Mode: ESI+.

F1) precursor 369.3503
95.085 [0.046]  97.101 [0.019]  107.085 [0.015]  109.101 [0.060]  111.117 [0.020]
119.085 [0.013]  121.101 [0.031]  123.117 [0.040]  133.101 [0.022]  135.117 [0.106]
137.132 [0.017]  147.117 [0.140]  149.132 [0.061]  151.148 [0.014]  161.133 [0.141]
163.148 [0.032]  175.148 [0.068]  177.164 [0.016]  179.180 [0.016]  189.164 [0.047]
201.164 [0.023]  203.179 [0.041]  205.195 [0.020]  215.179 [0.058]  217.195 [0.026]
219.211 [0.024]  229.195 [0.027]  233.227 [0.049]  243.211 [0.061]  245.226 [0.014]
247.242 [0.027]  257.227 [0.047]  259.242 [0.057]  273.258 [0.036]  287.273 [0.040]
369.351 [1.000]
The ion is C27H45+. Estimated probability 1.00. Retention time: 28.0 min.
Assigned peaks: m/z 369.351 precursor; m/z 287.273 C21H35+ loss of C6H10; m/z 273.258 C20H33+ loss of C7H12; m/z 259.242 C19H31+ loss of C8H14; m/z 257.227 C19H29+ loss of C8H16; m/z 247.242 C18H31+ loss of C9H14; m/z 245.226 C18H29+ loss of C9H16; m/z 243.211 C18H27+ loss of C9H18; m/z 233.227 C17H29+ loss of C10H16; m/z 229.195 C17H25+ loss of C10H20; m/z 219.211 C16H27+ loss of C11H18; m/z 217.195 C16H25+ loss of C11H20; m/z 215.179 C16H23+ loss of C11H22; m/z 205.195 C15H25+ loss of C12H20; m/z 203.179 C15H23+ loss of C12H22; m/z 201.164 C15H21+ loss of C12H24; m/z 189.164 C14H21+ loss of C13H24; m/z 179.180 C13H23+ loss of C14H22; m/z 177.164 C13H21+ loss of C14H24; m/z 175.148 C13H19+ loss of C14H26; m/z 163.148 C12H19+; m/z 161.133 C12H17+; m/z 151.148 C11H19+; m/z 149.132 C11H17+; m/z 147.117 C11H15+; m/z 137.132 C10H17+; m/z 135.117 C10H15+; m/z 133.101 C10H13+; m/z 123.117 C9H15+; m/z 121.101 C9H13+; m/z 119.085 C9H11+; m/z 111.117 C8H15+; m/z 109.101 C8H13+; m/z 107.085 C8H11+; m/z 97.101 C7H13+; m/z 95.085 C7H11+

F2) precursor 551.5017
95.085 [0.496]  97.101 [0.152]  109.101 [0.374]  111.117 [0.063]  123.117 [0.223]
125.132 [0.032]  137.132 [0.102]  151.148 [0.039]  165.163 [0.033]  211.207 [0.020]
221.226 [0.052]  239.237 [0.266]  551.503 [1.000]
The ion is C35H67O4+. Class: Glycerolipids. Estimated probability 1.00. Retention time: 28.1 min.
Assigned peaks: m/z 551.503 precursor; m/z 239.237 C16H31O+; m/z 221.226 C16H29+; m/z 165.163 C12H21+; m/z 151.148 C11H19+; m/z 137.132 C10H17+; m/z 125.132 C9H17+; m/z 123.117 C9H15+; m/z 111.117 C8H15+; m/z 109.101 C8H13+; m/z 97.101 C7H13+; m/z 95.085 C7H11+

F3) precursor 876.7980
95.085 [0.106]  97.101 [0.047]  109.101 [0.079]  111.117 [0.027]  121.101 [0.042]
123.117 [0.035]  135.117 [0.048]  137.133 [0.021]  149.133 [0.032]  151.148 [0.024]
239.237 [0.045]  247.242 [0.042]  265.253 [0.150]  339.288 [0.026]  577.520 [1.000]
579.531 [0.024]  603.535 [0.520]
Level 3: TG 52:2 | C55H102O6 | [M+NH4]+. Retention time: 28.0 min.
Assigned peaks: m/z 603.535 C39H71O4+; m/z 577.520 C37H69O4+; m/z 265.253 C18H33O+; m/z 247.242 C18H31+; m/z 239.237 C16H31O+; m/z 135.117 C10H15+; m/z 121.101 C9H13+; m/z 109.101 C8H13+; m/z 97.101 C7H13+; m/z 95.085 C7H11+

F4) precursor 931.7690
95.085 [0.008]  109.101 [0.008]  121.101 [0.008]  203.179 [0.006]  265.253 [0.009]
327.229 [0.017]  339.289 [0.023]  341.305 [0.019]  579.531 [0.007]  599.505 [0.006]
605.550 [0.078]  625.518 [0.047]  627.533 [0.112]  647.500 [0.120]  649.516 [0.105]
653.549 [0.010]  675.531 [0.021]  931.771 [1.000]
Ion C59H104NaO6+, likely [M+Na]+ of C59H104O6; structure open. Class: Glycerolipids. Estimated probability 0.99. Retention time: 28.0 min.
Assigned peaks: m/z 931.771 precursor; m/z 675.531 C43H72NaO4+; m/z 647.500 C41H68NaO4+; m/z 599.505 C39H67O4+; m/z 579.531 C35H72NaO4+; m/z 341.305 C21H41O3+; m/z 339.289 C21H39O3+; m/z 327.229 C20H32NaO2+; m/z 265.253 C18H33O+; m/z 203.179 C15H23+; m/z 121.101 C9H13+; m/z 109.101 C8H13+; m/z 95.085 C7H11+

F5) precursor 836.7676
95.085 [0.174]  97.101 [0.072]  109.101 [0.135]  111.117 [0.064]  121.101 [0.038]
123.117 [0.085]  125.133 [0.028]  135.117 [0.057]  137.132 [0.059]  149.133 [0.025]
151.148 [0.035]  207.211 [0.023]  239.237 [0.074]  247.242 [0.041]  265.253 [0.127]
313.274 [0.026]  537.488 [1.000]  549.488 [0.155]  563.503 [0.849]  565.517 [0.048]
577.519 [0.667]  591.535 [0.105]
Lipid: TG 49:1 (C52H98O6, [M+NH4]+). Retention time: 27.8 min.
Assigned peaks: m/z 591.535 C38H71O4+; m/z 577.519 C37H69O4+; m/z 565.517 C36H69O4+; m/z 563.503 C36H67O4+; m/z 549.488 C35H65O4+; m/z 537.488 C34H65O4+; m/z 265.253 C18H33O+; m/z 247.242 C18H31+; m/z 239.237 C16H31O+; m/z 137.132 C10H17+; m/z 135.117 C10H15+; m/z 123.117 C9H15+; m/z 111.117 C8H15+; m/z 109.101 C8H13+; m/z 97.101 C7H13+; m/z 95.085 C7H11+

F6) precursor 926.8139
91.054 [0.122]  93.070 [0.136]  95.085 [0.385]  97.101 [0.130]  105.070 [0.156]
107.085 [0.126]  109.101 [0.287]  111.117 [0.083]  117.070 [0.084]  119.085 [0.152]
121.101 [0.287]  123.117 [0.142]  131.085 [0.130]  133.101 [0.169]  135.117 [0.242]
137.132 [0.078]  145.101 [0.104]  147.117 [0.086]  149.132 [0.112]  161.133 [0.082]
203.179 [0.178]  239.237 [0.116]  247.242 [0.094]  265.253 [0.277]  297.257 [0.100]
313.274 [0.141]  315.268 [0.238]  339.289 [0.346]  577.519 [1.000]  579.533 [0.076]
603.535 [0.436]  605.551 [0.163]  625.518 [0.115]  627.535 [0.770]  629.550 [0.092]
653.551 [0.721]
[M+NH4]+ of TG 56:5, C59H104O6 (rule-based lipid annotation). Retention time: 28.0 min.
Assigned peaks: m/z 653.551 C43H73O4+; m/z 629.550 C41H73O4+; m/z 627.535 C41H71O4+; m/z 625.518 C41H69O4+; m/z 605.551 C39H73O4+; m/z 603.535 C39H71O4+; m/z 579.533 C37H71O4+; m/z 577.519 C37H69O4+; m/z 339.289 C21H39O3+; m/z 315.268 C22H35O+; m/z 313.274 C19H37O3+; m/z 297.257 C22H33+; m/z 265.253 C18H33O+; m/z 247.242 C18H31+; m/z 239.237 C16H31O+; m/z 203.179 C15H23+; m/z 161.133 C12H17+; m/z 149.132 C11H17+; m/z 147.117 C11H15+; m/z 145.101 C11H13+; m/z 137.132 C10H17+; m/z 135.117 C10H15+; m/z 133.101 C10H13+; m/z 131.085 C10H11+; m/z 123.117 C9H15+; m/z 121.101 C9H13+; m/z 119.085 C9H11+; m/z 117.070 C9H9+; m/z 111.117 C8H15+; m/z 109.101 C8H13+; m/z 107.085 C8H11+; m/z 105.070 C8H9+; m/z 97.101 C7H13+; m/z 95.085 C7H11+; m/z 93.070 C7H9+; m/z 91.054 C7H7+

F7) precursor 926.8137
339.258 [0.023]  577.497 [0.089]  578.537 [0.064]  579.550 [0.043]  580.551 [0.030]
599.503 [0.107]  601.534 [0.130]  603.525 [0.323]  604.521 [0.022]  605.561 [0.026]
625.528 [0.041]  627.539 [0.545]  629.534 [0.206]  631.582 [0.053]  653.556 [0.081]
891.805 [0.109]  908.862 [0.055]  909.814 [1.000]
The ion is C59H108NO6+. Class: Glycerolipids. Estimated probability 1.00. Retention time: 27.8 min.
Assigned peaks: m/z 909.814 C59H107NO5+•; m/z 891.805 C59H105NO4+•; m/z 629.534 C40H71NO4+•; m/z 599.503 C39H67O4+; m/z 579.550 C41H71O+

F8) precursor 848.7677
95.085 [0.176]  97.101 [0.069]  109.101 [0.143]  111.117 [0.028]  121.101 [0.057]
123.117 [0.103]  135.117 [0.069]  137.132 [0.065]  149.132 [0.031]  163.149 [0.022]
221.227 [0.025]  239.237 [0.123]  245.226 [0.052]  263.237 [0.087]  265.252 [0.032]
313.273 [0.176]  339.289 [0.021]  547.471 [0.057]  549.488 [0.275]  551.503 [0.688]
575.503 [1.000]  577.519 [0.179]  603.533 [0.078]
Lipid: TG 50:2 (C53H98O6, [M+NH4]+). Only the total of carbons and double bonds is known. Retention time: 27.9 min.
Assigned peaks: m/z 603.533 C39H71O4+; m/z 577.519 C37H69O4+; m/z 575.503 C37H67O4+; m/z 551.503 C35H67O4+; m/z 549.488 C35H65O4+; m/z 547.471 C35H63O4+; m/z 313.273 C19H37O3+; m/z 263.237 C18H31O+; m/z 245.226 C18H29+; m/z 239.237 C16H31O+; m/z 137.132 C10H17+; m/z 135.117 C10H15+; m/z 123.117 C9H15+; m/z 121.101 C9H13+; m/z 109.101 C8H13+; m/z 97.101 C7H13+; m/z 95.085 C7H11+

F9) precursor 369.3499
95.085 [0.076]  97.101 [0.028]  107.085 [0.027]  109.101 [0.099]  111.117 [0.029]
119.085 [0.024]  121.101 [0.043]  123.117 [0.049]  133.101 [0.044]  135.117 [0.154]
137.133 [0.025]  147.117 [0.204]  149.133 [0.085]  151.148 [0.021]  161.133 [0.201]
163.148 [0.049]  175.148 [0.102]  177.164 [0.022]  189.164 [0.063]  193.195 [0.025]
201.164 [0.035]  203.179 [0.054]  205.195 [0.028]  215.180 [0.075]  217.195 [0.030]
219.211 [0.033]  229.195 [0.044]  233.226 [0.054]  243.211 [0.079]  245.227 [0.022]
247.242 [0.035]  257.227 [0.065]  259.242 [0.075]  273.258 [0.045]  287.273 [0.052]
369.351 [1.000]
The ion is C27H45+. Class: Steroids and steroid derivatives. Estimated probability 1.00. Retention time: 27.8 min.
Assigned peaks: m/z 369.351 precursor; m/z 287.273 C21H35+ loss of C6H10; m/z 273.258 C20H33+ loss of C7H12; m/z 259.242 C19H31+ loss of C8H14; m/z 257.227 C19H29+ loss of C8H16; m/z 247.242 C18H31+ loss of C9H14; m/z 245.227 C18H29+ loss of C9H16; m/z 243.211 C18H27+ loss of C9H18; m/z 233.226 C17H29+ loss of C10H16; m/z 229.195 C17H25+ loss of C10H20; m/z 219.211 C16H27+ loss of C11H18; m/z 217.195 C16H25+ loss of C11H20; m/z 215.180 C16H23+ loss of C11H22; m/z 205.195 C15H25+ loss of C12H20; m/z 203.179 C15H23+ loss of C12H22; m/z 201.164 C15H21+ loss of C12H24; m/z 193.195 C14H25+ loss of C13H20; m/z 189.164 C14H21+ loss of C13H24; m/z 177.164 C13H21+ loss of C14H24; m/z 175.148 C13H19+ loss of C14H26; m/z 163.148 C12H19+; m/z 161.133 C12H17+; m/z 151.148 C11H19+; m/z 149.133 C11H17+; m/z 147.117 C11H15+; m/z 137.133 C10H17+; m/z 135.117 C10H15+; m/z 133.101 C10H13+; m/z 123.117 C9H15+; m/z 121.101 C9H13+; m/z 119.085 C9H11+; m/z 111.117 C8H15+; m/z 109.101 C8H13+; m/z 107.085 C8H11+; m/z 97.101 C7H13+; m/z 95.085 C7H11+

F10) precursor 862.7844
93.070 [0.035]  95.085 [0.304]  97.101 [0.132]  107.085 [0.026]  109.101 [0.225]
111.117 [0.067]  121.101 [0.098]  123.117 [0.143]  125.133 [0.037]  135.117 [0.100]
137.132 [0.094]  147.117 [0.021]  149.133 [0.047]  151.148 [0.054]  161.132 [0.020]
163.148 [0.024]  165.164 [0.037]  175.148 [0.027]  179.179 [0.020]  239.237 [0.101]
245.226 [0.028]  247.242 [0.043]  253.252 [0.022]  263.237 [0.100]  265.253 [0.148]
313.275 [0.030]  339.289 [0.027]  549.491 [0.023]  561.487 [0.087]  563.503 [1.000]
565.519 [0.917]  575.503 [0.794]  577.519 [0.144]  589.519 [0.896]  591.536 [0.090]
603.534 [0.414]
Level 3: TG 51:2 | C54H100O6 | [M+NH4]+. Retention time: 27.8 min.
Assigned peaks: m/z 603.534 C39H71O4+; m/z 591.536 C38H71O4+; m/z 589.519 C38H69O4+; m/z 577.519 C37H69O4+; m/z 575.503 C37H67O4+; m/z 565.519 C36H69O4+; m/z 563.503 C36H67O4+; m/z 561.487 C36H65O4+; m/z 265.253 C18H33O+; m/z 263.237 C18H31O+; m/z 247.242 C18H31+; m/z 239.237 C16H31O+; m/z 151.148 C11H19+; m/z 149.133 C11H17+; m/z 137.132 C10H17+; m/z 135.117 C10H15+; m/z 123.117 C9H15+; m/z 121.101 C9H13+; m/z 111.117 C8H15+; m/z 109.101 C8H13+; m/z 97.101 C7H13+; m/z 95.085 C7H11+

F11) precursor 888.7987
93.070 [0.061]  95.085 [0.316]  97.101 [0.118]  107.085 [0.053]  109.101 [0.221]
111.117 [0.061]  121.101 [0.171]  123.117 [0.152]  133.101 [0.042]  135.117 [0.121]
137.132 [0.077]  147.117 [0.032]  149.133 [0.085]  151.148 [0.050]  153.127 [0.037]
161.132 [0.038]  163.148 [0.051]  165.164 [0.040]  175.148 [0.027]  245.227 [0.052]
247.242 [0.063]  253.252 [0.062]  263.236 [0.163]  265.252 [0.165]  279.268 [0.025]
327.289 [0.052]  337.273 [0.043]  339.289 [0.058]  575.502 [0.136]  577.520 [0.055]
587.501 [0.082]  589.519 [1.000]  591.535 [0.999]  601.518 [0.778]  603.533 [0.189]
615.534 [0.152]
Lipid: TG 53:3 (C56H102O6, [M+NH4]+). Only the total of carbons and double bonds is known. Retention time: 28.0 min.
Assigned peaks: m/z 615.534 C40H71O4+; m/z 603.533 C39H71O4+; m/z 601.518 C39H69O4+; m/z 591.535 C38H71O4+; m/z 589.519 C38H69O4+; m/z 587.501 C38H67O4+; m/z 577.520 C37H69O4+; m/z 575.502 C37H67O4+; m/z 339.289 C21H39O3+; m/z 337.273 C21H37O3+; m/z 327.289 C20H39O3+; m/z 265.252 C18H33O+; m/z 263.236 C18H31O+; m/z 253.252 C17H33O+; m/z 247.242 C18H31+; m/z 245.227 C18H29+; m/z 165.164 C12H21+; m/z 163.148 C12H19+; m/z 151.148 C11H19+; m/z 149.133 C11H17+; m/z 137.132 C10H17+; m/z 135.117 C10H15+; m/z 133.101 C10H13+; m/z 123.117 C9H15+; m/z 121.101 C9H13+; m/z 111.117 C8H15+; m/z 109.101 C8H13+; m/z 107.085 C8H11+; m/z 97.101 C7H13+; m/z 95.085 C7H11+; m/z 93.070 C7H9+

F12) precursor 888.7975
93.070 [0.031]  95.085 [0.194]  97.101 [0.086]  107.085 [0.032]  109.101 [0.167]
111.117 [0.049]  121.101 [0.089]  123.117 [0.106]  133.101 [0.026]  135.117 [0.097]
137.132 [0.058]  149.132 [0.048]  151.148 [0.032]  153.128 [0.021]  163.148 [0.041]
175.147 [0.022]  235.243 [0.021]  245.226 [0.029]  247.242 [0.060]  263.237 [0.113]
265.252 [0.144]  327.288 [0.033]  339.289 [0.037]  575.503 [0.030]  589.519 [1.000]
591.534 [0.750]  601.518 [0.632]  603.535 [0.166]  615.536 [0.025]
[M+NH4]+ of TG 53:3, C56H102O6 (rule-based lipid annotation). Retention time: 27.8 min.
Assigned peaks: m/z 603.535 C39H71O4+; m/z 601.518 C39H69O4+; m/z 591.534 C38H71O4+; m/z 589.519 C38H69O4+; m/z 265.252 C18H33O+; m/z 263.237 C18H31O+; m/z 247.242 C18H31+; m/z 163.148 C12H19+; m/z 149.132 C11H17+; m/z 137.132 C10H17+; m/z 135.117 C10H15+; m/z 123.117 C9H15+; m/z 121.101 C9H13+; m/z 111.117 C8H15+; m/z 109.101 C8H13+; m/z 97.101 C7H13+; m/z 95.085 C7H11+

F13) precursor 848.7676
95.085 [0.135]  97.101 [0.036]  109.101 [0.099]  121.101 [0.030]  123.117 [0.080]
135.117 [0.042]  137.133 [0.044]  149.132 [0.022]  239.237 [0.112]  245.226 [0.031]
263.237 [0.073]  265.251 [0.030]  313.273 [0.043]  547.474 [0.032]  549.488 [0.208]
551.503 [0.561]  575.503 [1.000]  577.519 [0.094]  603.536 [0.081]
[M+NH4]+ of TG 50:2, C53H98O6 (rule-based lipid annotation). Retention time: 27.7 min.
Assigned peaks: m/z 603.536 C39H71O4+; m/z 577.519 C37H69O4+; m/z 575.503 C37H67O4+; m/z 551.503 C35H67O4+; m/z 549.488 C35H65O4+; m/z 313.273 C19H37O3+; m/z 263.237 C18H31O+; m/z 239.237 C16H31O+; m/z 137.133 C10H17+; m/z 135.117 C10H15+; m/z 123.117 C9H15+; m/z 109.101 C8H13+; m/z 95.085 C7H11+

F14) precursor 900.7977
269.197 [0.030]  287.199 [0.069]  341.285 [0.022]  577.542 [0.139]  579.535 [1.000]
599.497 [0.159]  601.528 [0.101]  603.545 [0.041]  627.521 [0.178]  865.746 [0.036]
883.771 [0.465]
Ion formula probably C57H106NO6+. Retention time: 28.1 min.
Assigned peaks: m/z 883.771 C57H103O6+ loss of NH3; m/z 627.521 C40H69NO4+•; m/z 579.535 C37H71O4+; m/z 287.199 C19H27O2+

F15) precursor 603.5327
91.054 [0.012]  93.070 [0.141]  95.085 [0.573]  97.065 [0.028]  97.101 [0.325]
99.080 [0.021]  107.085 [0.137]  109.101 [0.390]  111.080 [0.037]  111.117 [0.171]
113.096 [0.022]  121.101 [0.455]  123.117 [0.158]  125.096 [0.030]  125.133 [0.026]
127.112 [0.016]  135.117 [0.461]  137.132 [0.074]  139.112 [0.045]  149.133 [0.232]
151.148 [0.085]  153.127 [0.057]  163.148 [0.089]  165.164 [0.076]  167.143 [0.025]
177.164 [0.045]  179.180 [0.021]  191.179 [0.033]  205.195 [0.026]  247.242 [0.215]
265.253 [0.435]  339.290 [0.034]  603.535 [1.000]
The ion is C39H71O4+. Class: Glycerolipids. Estimated probability 1.00. Retention time: 28.1 min.
Assigned peaks: m/z 603.535 precursor; m/z 339.290 C21H39O3+; m/z 265.253 C18H33O+; m/z 247.242 C18H31+; m/z 205.195 C15H25+; m/z 191.179 C14H23+; m/z 177.164 C13H21+; m/z 167.143 C11H19O+; m/z 165.164 C12H21+; m/z 163.148 C12H19+; m/z 153.127 C10H17O+; m/z 151.148 C11H19+; m/z 149.133 C11H17+; m/z 139.112 C9H15O+; m/z 137.132 C10H17+; m/z 135.117 C10H15+; m/z 125.133 C9H17+; m/z 125.096 C8H13O+; m/z 123.117 C9H15+; m/z 121.101 C9H13+; m/z 111.117 C8H15+; m/z 111.080 C7H11O+; m/z 109.101 C8H13+; m/z 107.085 C8H11+; m/z 97.101 C7H13+; m/z 97.065 C6H9O+; m/z 95.085 C7H11+; m/z 93.070 C7H9+

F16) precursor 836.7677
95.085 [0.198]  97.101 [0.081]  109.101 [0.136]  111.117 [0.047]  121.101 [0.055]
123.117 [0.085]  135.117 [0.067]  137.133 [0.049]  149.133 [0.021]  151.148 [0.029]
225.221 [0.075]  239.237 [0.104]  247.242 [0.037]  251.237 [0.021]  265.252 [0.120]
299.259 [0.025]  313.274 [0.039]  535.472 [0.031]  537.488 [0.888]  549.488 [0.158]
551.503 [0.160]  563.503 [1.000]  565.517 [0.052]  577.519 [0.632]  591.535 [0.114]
[M+NH4]+ of TG 49:1, C52H98O6 (rule-based lipid annotation). Retention time: 27.9 min.
Assigned peaks: m/z 591.535 C38H71O4+; m/z 577.519 C37H69O4+; m/z 565.517 C36H69O4+; m/z 563.503 C36H67O4+; m/z 551.503 C35H67O4+; m/z 549.488 C35H65O4+; m/z 537.488 C34H65O4+; m/z 265.252 C18H33O+; m/z 239.237 C16H31O+; m/z 225.221 C15H29O+; m/z 137.133 C10H17+; m/z 135.117 C10H15+; m/z 123.117 C9H15+; m/z 121.101 C9H13+; m/z 111.117 C8H15+; m/z 109.101 C8H13+; m/z 97.101 C7H13+; m/z 95.085 C7H11+

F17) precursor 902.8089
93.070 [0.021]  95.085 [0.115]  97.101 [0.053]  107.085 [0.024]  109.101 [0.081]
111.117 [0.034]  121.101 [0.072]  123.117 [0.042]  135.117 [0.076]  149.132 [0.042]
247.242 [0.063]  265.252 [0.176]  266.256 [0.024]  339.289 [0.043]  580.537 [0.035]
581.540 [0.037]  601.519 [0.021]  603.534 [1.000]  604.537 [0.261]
Ion C57H108NO6+, likely [M+NH4]+ of C57H104O6; structure open. Estimated probability 0.97. Retention time: 28.0 min.
Assigned peaks: m/z 603.534 C39H71O4+; m/z 339.289 C21H39O3+; m/z 265.252 C18H33O+; m/z 247.242 C18H31+; m/z 149.132 C11H17+; m/z 135.117 C10H15+; m/z 123.117 C9H15+; m/z 121.101 C9H13+; m/z 109.101 C8H13+; m/z 97.101 C7H13+; m/z 95.085 C7H11+

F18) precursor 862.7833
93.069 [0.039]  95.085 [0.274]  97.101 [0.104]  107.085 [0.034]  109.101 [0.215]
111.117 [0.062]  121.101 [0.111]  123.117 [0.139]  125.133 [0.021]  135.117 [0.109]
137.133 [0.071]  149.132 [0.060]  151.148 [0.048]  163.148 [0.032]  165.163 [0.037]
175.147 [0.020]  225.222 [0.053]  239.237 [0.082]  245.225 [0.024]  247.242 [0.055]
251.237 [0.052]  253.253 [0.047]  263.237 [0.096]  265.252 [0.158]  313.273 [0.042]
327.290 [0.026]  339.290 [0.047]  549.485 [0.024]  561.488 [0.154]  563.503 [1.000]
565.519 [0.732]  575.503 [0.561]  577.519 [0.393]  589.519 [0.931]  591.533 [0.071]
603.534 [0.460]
triacylglycerol; TG 51:2; C54H100O6; [M+NH4]+. Retention time: 28.0 min.
Assigned peaks: m/z 603.534 C39H71O4+; m/z 591.533 C38H71O4+; m/z 589.519 C38H69O4+; m/z 577.519 C37H69O4+; m/z 575.503 C37H67O4+; m/z 565.519 C36H69O4+; m/z 563.503 C36H67O4+; m/z 561.488 C36H65O4+; m/z 339.290 C21H39O3+; m/z 313.273 C19H37O3+; m/z 265.252 C18H33O+; m/z 263.237 C18H31O+; m/z 253.253 C17H33O+; m/z 251.237 C17H31O+; m/z 247.242 C18H31+; m/z 239.237 C16H31O+; m/z 225.222 C15H29O+; m/z 151.148 C11H19+; m/z 149.132 C11H17+; m/z 137.133 C10H17+; m/z 135.117 C10H15+; m/z 123.117 C9H15+; m/z 121.101 C9H13+; m/z 111.117 C8H15+; m/z 109.101 C8H13+; m/z 97.101 C7H13+; m/z 95.085 C7H11+

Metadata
Species: Homo sapiens
MS platform: LTQ Velos ETD
Study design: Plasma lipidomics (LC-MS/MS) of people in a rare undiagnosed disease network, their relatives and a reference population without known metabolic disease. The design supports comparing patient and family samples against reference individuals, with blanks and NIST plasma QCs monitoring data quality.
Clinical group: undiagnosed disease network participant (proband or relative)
Method: LC-MS/MS lipidomics positive mode
Material: blood plasma
Data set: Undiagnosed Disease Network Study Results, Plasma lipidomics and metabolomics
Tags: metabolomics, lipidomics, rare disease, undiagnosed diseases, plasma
